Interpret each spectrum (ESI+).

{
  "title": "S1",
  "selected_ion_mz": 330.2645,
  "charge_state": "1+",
  "peak_list": [[55.0547, 271, "C4H7+"], [57.0703, 308, "C4H9+"], [67.0546, 632, "C5H7+"], [69.0702, 470, "C5H9+"], [71.0858, 261, "C5H11+"], [79.0544, 313, "C6H7+"], [81.0700, 999, "C6H9+"], [83.0856, 461, "C6H11+"], [85.0649, 202, "C5H9O+"], [91.0542, 215, "C7H7+"], [93.0699, 639, "C7H9+"], [95.0855, 759, "C7H11+"], [97.0648, 205, "C6H9O+"], [97.1012, 413, "C7H13+"], [105.0699, 216, "C8H9+"], [107.0855, 464, "C8H11+"], [109.1012, 542, "C8H13+"], [111.0803, 181, "C7H11O+"], [119.0855, 273, "C9H11+"], [121.1011, 546], [123.1167, 314, "C9H15+"], [125.0960, 343, "C8H13O+"], [133.1011, 338], [135.1167, 418], [139.1117, 450, "C9H15O+"], [147.1169, 228, "C11H15+"], [149.1325, 306, "C11H17+"], [151.1117, 228, "C10H15O+"], [155.0703, 238, "C8H11O3+"], [161.1326, 169, "C12H17+"], [173.1170, 198, "C9H17O3+"], [189.1120, 429, "C9H17O4+"], [195.1377, 243], [277.2158, 642, "C18H29O2+"], [293.2112, 200], [295.2260, 342, "C18H31O3+"]]
}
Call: Likely formula C18H32O4 ([M+NH4]+, ion C18H36NO4+). It comes off at 293 s.

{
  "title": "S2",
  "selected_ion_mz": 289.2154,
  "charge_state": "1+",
  "peak_list": [[81.0700, 51, "C6H9+"], [85.0649, 69, "C5H9O+"], [93.0700, 32, "C7H9+"], [95.0855, 57, "C7H11+"], [105.0699, 31, "C8H9+"], [107.0856, 38, "C8H11+"], [109.1011, 45, "C8H13+"], [119.0856, 34, "C9H11+"], [121.1012, 30], [131.0854, 31, "C10H11+"], [133.1011, 38], [145.1012, 37, "C11H13+"], [147.1168, 35, "C11H15+"], [149.0962, 30, "C10H13O+"], [159.0806, 109, "C11H11O+"], [159.1170, 52, "C12H15+"], [161.1324, 41, "C12H17+"], [163.1117, 36, "C11H15O+"], [171.1169, 39, "C13H15+"], [173.0962, 49, "C12H13O+"], [173.1324, 37, "C13H17+"], [175.0754, 63, "C11H11O2+"], [187.1115, 27, "C13H15O+"], [189.1274, 109, "C13H17O+"], [197.1324, 44], [201.1275, 47, "C14H17O+"], [211.1484, 35, "C16H19+"], [213.1636, 27, "C16H21+"], [215.1432, 550, "C15H19O+"], [216.1466, 37], [229.1588, 115, "C16H21O+"], [233.1537, 45, "C15H21O2+"], [243.2111, 29, "C18H27+"], [253.1951, 37, "C19H25+"], [271.2052, 235, "C19H27O+"], [289.2155, 999, "C19H29O2+ (precursor)"]]
}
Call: The ion is C19H29O2+. It comes off at 304 s.

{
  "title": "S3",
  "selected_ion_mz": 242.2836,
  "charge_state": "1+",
  "peak_list": [[55.0549, 14], [57.0704, 407, "C4H9+"], [67.0546, 21], [69.0701, 28, "C5H9+"], [71.0858, 317, "C5H11+"], [81.0701, 30], [83.0856, 20, "C6H11+"], [85.0648, 9], [85.1013, 195, "C6H13+"], [93.0699, 20], [95.0854, 41], [97.0647, 8], [97.1012, 15], [99.0805, 10], [105.0699, 9], [107.0856, 20], [109.1011, 26], [119.0855, 11], [121.1013, 23], [123.1168, 13], [131.0856, 12], [133.1010, 13], [135.1168, 10], [145.1011, 14], [147.1167, 10], [159.0803, 20], [159.1167, 12], [161.0961, 11], [161.1322, 10], [173.1324, 12], [187.1484, 13], [197.1324, 16], [201.1274, 26], [242.2842, 999, "C16H36N+ (precursor)"]]
}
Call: The ion is C16H36N+. Class: Organonitrogen compounds. It comes off at 302 s.

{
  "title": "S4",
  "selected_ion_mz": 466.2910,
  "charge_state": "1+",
  "peak_list": [[55.0548, 50, "C4H7+"], [57.0340, 36], [57.0704, 49, "C4H9+"], [62.0605, 158, "C2H8NO+"], [67.0546, 82, "C5H7+"], [69.0702, 131, "C5H9+"], [71.0859, 41, "C5H11+"], [79.0545, 34], [81.0700, 133, "C6H9+"], [83.0857, 104, "C6H11+"], [85.0647, 23], [93.0699, 66, "C7H9+"], [95.0855, 144, "C7H11+"], [97.0648, 27], [97.1012, 89, "C7H13+"], [99.0805, 28], [104.1070, 39], [105.0699, 26], [107.0855, 49, "C8H11+"], [109.1012, 82, "C8H13+"], [111.1169, 25], [119.0854, 22], [121.1012, 80], [123.1169, 36], [131.0856, 22], [133.1010, 27], [135.1168, 72], [149.1325, 35], [151.0752, 31], [155.0104, 58, "C3H8O5P+"], [159.1167, 22], [251.2366, 30], [294.2786, 69, "C19H36NO+"], [325.2735, 999, "C20H37O3+"], [326.2768, 52], [447.3525, 25]]
}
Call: Lipid: LPE 17:1 (C22H44NO7P, [M+H]+). It comes off at 302 s.

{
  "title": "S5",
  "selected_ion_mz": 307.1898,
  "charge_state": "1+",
  "peak_list": [[55.0191, 73], [57.0711, 68], [67.0553, 75, "C5H7+"], [71.0502, 91, "C4H7O+"], [71.0866, 208, "C5H11+"], [79.0544, 68, "C6H7+"], [81.0700, 131, "C6H9+"], [93.0698, 92, "C7H9+"], [95.0855, 112, "C7H11+"], [97.0648, 146, "C6H9O+"], [99.0804, 225, "C6H11O+"], [107.0491, 102, "C7H7O+"], [107.0855, 104, "C8H11+"], [109.1011, 76, "C8H13+"], [111.0805, 80, "C7H11O+"], [119.0856, 68, "C9H11+"], [121.0647, 72, "C8H9O+"], [123.0439, 75, "C7H7O2+"], [123.0804, 118, "C8H11O+"], [131.0855, 87, "C10H11+"], [135.0803, 64, "C9H11O+"], [162.0910, 64], [163.0754, 342, "C10H11O2+"], [173.1325, 73, "C13H17+"], [177.0911, 83, "C11H13O2+"], [179.1067, 87, "C11H15O2+"], [191.1066, 303, "C12H15O2+"], [191.1428, 63, "C13H19O+"], [193.1222, 100, "C12H17O2+"], [205.1225, 144, "C13H17O2+"], [219.1380, 999, "C14H19O2+"], [220.1417, 65], [233.1535, 196, "C15H21O2+"], [261.1845, 78, "C17H25O2+"], [288.1954, 90], [289.1783, 281, "C18H25O3+"]]
}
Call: The ion is C18H27O4+. It comes off at 303 s.

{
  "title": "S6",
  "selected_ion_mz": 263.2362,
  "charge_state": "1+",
  "peak_list": [[55.0547, 60, "C4H7+"], [57.0704, 165, "C4H9+"], [67.0546, 348, "C5H7+"], [69.0702, 114, "C5H9+"], [71.0859, 108, "C5H11+"], [79.0544, 95, "C6H7+"], [81.0700, 648, "C6H9+"], [83.0856, 137, "C6H11+"], [85.0649, 64, "C5H9O+"], [85.1013, 54, "C6H13+"], [91.0542, 126, "C7H7+"], [93.0699, 197, "C7H9+"], [95.0855, 690, "C7H11+"], [97.0647, 64, "C6H9O+"], [97.1012, 97, "C7H13+"], [99.0804, 71, "C6H11O+"], [105.0699, 135, "C8H9+"], [107.0855, 189, "C8H11+"], [109.1012, 487, "C8H13+"], [119.0855, 215, "C9H11+"], [121.1012, 260], [123.1168, 235, "C9H15+"], [133.1012, 284], [135.1167, 198], [137.1325, 107, "C10H17+"], [147.1168, 245, "C11H15+"], [149.1325, 180, "C11H17+"], [151.1481, 63, "C11H19+"], [161.1325, 216, "C12H17+"], [163.1482, 139, "C12H19+"], [165.1638, 120, "C12H21+"], [175.1481, 168, "C13H19+"], [179.1795, 75, "C13H23+"], [189.1638, 109, "C14H21+"], [245.2262, 711, "C18H29+"], [263.2366, 999, "C18H31O+ (precursor)"]]
}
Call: The ion is C18H31O+. Class: Fatty Acyls. It comes off at 299 s.

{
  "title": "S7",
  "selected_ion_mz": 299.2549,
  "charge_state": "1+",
  "peak_list": [[55.0547, 222, "C4H7+"], [57.0704, 766, "C4H9+"], [67.0546, 324, "C5H7+"], [69.0702, 612, "C5H9+"], [71.0858, 471, "C5H11+"], [81.0700, 652, "C6H9+"], [83.0856, 623, "C6H11+"], [85.1013, 323, "C6H13+"], [93.0699, 205, "C7H9+"], [95.0855, 732, "C7H11+"], [97.1012, 559, "C7H13+"], [105.0699, 131, "C8H9+"], [107.0855, 285, "C8H11+"], [109.1012, 503, "C8H13+"], [111.1168, 237, "C8H15+"], [113.0961, 141, "C7H13O+"], [119.0855, 137, "C9H11+"], [121.1012, 263], [123.1167, 232, "C9H15+"], [127.1116, 148, "C8H15O+"], [131.0855, 144, "C10H11+"], [133.1011, 309], [135.1168, 156], [147.1169, 179, "C11H15+"], [151.1118, 130, "C10H15O+"], [155.0856, 155], [159.1169, 155, "C12H15+"], [161.1326, 137, "C12H17+"], [197.1323, 150], [211.1481, 289], [245.2261, 155, "C18H29+"], [253.1950, 734], [263.2002, 222], [280.2345, 146], [281.2122, 302], [299.2572, 999, "C18H35O3+ (precursor)"]]
}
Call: The ion is C18H35O3+. It comes off at 296 s.
Candidates for C18H34O3 [M+H]+, with the chance of each: 0.11 FA 18:1+1O, CCCCCCCCC1OC1CCCCCCCC(=O)O; 0.04 10-Oxooctadecanoic acid, CCCCCCCCC(=O)CCCCCCCCC(=O)O; 0.85 not listed

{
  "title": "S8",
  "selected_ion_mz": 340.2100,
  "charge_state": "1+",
  "peak_list": [[57.0704, 83, "C4H9+"], [67.0546, 33], [71.0858, 49, "C5H11+"], [79.0544, 24], [81.0700, 31], [83.0856, 28], [85.0649, 144, "C5H9O+"], [93.0699, 56, "C7H9+"], [95.0855, 37], [99.0804, 56, "C6H11O+"], [107.0855, 26], [109.1012, 21], [121.0648, 20], [123.0440, 21], [125.0960, 20], [139.0753, 64, "C8H11O2+"], [153.0910, 42, "C9H13O2+"], [157.0858, 34], [167.1066, 40, "C10H15O2+"], [179.0704, 37], [179.1065, 62, "C11H15O2+"], [193.1224, 23], [195.1015, 29], [207.1016, 35], [219.1380, 31], [221.1173, 207, "C13H17O3+"], [259.1689, 999, "C17H23O2+"], [260.1723, 55], [277.1795, 29], [287.1637, 212, "C18H23O3+"], [305.1741, 185, "C18H25O4+"], [323.1848, 160, "C18H27O5+"]]
}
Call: Likely formula C18H26O5 ([M+NH4]+, ion C18H30NO5+). It comes off at 293 s.

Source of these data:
Organism: Homo sapiens
Mass spectrometer: Q Exactive
Preparation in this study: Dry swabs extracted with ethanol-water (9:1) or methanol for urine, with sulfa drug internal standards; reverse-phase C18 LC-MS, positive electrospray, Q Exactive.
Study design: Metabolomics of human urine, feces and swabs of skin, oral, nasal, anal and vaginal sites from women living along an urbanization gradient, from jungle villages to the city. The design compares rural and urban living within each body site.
Clinical group: healthy
Material: feces
Extract: ethanol-water (9:1)
Method: C18 positive ESI, Q Exactive
Project: Amerindians UrbanizationGradient
Accession: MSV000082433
